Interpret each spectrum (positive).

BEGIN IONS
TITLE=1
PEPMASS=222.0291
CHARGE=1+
84.0445 3
86.0965 15 C5H12N+
88.0216 2
104.1070 100 C5H14NO+
105.1103 9
126.0551 7
134.0271 5
138.0551 6
162.9557 15 C2H5KO4P+ (loss of C3H9N)
181.9786 4
197.9515 4
199.9898 5
215.9635 3
222.0296 13 C5H14KNO4P+ (precursor)
END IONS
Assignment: Ion formula C5H14KNO4P+; adduct and structure open. This ion alone may not settle the call. Confidence 0.95. Observed at 0.3 min.

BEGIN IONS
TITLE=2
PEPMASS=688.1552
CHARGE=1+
88.0216 11 C3H6NS+
99.0557 6 C4H7N2O+
114.0379 2
132.0473 8 C5H10NOS+
136.0619 34 C5H6N5+ protonated adenine
142.0868 4 C7H12NO2+
159.0586 12 C6H11N2OS+
184.0974 3
243.1165 6
261.1266 100
262.1309 4
348.0711 13
END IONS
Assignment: Best structure, with high confidence: 3'-Dephosphocoenzyme A, CC(C)(COP(=O)(O)OP(=O)(O)OCC1OC(n2cnc3c(N)ncnc32)C(O)C1O)C(O)C(=O)NCCC(=O)NCCS (C21H35N7O13P2S, [M+H]+). Class: Purine nucleotides. Confidence 0.99. Observed at 0.5 min.
Possible structures for C21H35N7O13P2S [M+H]+ (probability): 0.99 3'-Dephosphocoenzyme A, CC(C)(COP(=O)(O)OP(=O)(O)OCC1OC(n2cnc3c(N)ncnc32)C(O)C1O)C(O)C(=O)NCCC(=O)NCCS; 0.01 other

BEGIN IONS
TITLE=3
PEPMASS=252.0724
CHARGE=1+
84.9596 2
92.1246 1
130.9664 2
136.0619 34 C5H6N5+
137.0456 20 C5H5N4O+
148.0619 3 C6H6N5+
148.9778 2
150.0030 2
162.0776 63 C7H8N5+ (loss of C2H2O4)
163.0813 2
172.9528 2
188.0566 11 C8H6N5O+ (loss of CH2O2 + H2O)
192.0515 32 C7H6N5O2+ (loss of C2H4O2)
206.0670 16 C8H8N5O2+ (loss of CH2O2)
209.0236 2
210.9511 2
211.9411 2
228.9142 3
229.9272 2
234.0630 16 C9H8N5O3+ (loss of H2O)
252.0726 100 C9H10N5O4+ (precursor)
END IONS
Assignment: Ion formula C9H10N5O4+; adduct and structure open. Class: Carboxylic acids and derivatives. Confidence 1.00. Observed at 0.6 min.

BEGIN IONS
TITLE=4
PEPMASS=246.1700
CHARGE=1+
73.8977 4
85.0285 100 C4H5O2+
100.0016 3
187.0962 14 C9H15O4+ (loss of C3H9N)
246.1698 33 C12H24NO4+ (precursor)
END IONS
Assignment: Ion formula C12H24NO4+; adduct and structure open. Confidence 0.97. Observed at 1.4 min.

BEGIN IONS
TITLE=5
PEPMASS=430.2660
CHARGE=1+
57.0133 4
67.9723 5
70.0654 21 C4H8N+
72.0809 7 C4H10N+
84.0446 8 C4H6NO+
84.0808 7 C5H10N+
86.0966 100 C5H12N+
89.8912 5
114.9705 5
130.0499 39 C5H8NO3+
147.0764 94 C5H11N2O3+
171.1122 7 C8H15N2O2+
260.1603 8 C11H22N3O4+
430.2668 7 C19H36N5O6+ (precursor)
END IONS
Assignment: Ion C19H36N5O6+, likely [M+H]+ of C19H35N5O6; structure open. Confidence 0.97. Observed at 2.3 min.

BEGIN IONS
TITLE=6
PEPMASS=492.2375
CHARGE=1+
55.0183 8 C3H3O+
57.0704 50 C4H9+
69.0703 59 C5H9+
71.0859 100 C5H11+
84.0446 12 C4H6NO+
85.0108 18 C4H5S+
105.0006 73 C3H5O2S+
111.1170 36 C8H15+
113.0056 13 C5H5OS+
113.1326 14 C8H17+
116.0165 29 C4H6NOS+
129.0659 22 C5H9N2O2+
130.0323 47 C5H8NOS+
130.0498 19 C5H8NO3+
131.0163 9 C5H7O2S+
144.0116 54 C5H6NO2S+
148.0428 65 C5H10NO2S+
158.0273 12 C6H8NO2S+
162.0225 7 C5H8NO3S+
216.0329 83 C8H10NO4S+
217.1256 8 C11H21O2S+
233.0594 11
234.0433 95 C8H12NO5S+
251.0695 7
260.1680 54 C13H26NO2S+
346.1691 17 C16H28NO5S+
363.1955 67 C16H31N2O5S+
417.2059 48 C19H33N2O6S+ (loss of C2H5NO2)
END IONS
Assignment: Ion C21H38N3O8S+, likely [M+H]+ of C21H37N3O8S; structure open. Class: Carboxylic acids and derivatives. Confidence 0.92. Observed at 4.3 min.
Possible structures for C21H37N3O8S [M+H]+ (probability): 0.11 CCCCCCCCOC(=O)CCSCC(NC(=O)CCC(N)C(=O)O)C(=O)NCC(=O)O (in silico); 0.06 CCCCC(CC)COC(=O)CCSCC(NC(=O)CCC(N)C(=O)O)C(=O)NCC(=O)O (in silico); 0.83 other

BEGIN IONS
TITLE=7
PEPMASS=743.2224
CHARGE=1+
55.0546 6 C4H7+
56.0500 10 C3H6N+
60.0449 7 C2H6NO+
70.0655 94 C4H8N+
71.0687 4
72.0811 43 C4H10N+
74.0604 8 C3H8NO+
84.0445 42 C4H6NO+
84.0809 30 C5H10N+
86.0965 100 C5H12N+
87.0556 6 C3H7N2O+
87.0999 5
88.0394 9 C3H6NO2+
91.0543 5 C7H7+
101.0711 10 C4H9N2O+
102.0551 10 C4H8NO2+
110.0714 40 C5H8N3+
120.0808 39 C8H10N+
127.0864 4 C6H11N2O+
129.1024 24 C6H13N2O+
130.0653 9 C9H8N+
132.0806 4 C9H10N+
136.0758 18 C8H10NO+
143.1179 5 C7H15N2O+
155.0816 4 C7H11N2O2+
159.0917 15 C10H11N2+
183.1496 6 C10H19N2O+
201.1235 4
END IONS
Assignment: Formula only (level 4): ion C23H44N4O21P+; adduct uncertain. Observed at 4.7 min.

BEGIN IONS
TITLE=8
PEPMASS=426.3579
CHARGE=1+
60.0813 11 C3H10N+
85.0285 100 C4H5O2+
95.0855 2 C7H11+
426.3582 40 C25H48NO4+ (precursor)
END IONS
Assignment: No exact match. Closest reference: CAR 16:0 ([M+H]+ 400.3421), shifted by +26.0157 (+C2H2). Formula C25H47NO4, [M+H]+. Likely change: C2H2 more (two carbons and a double bond). Observed at 6.8 min.
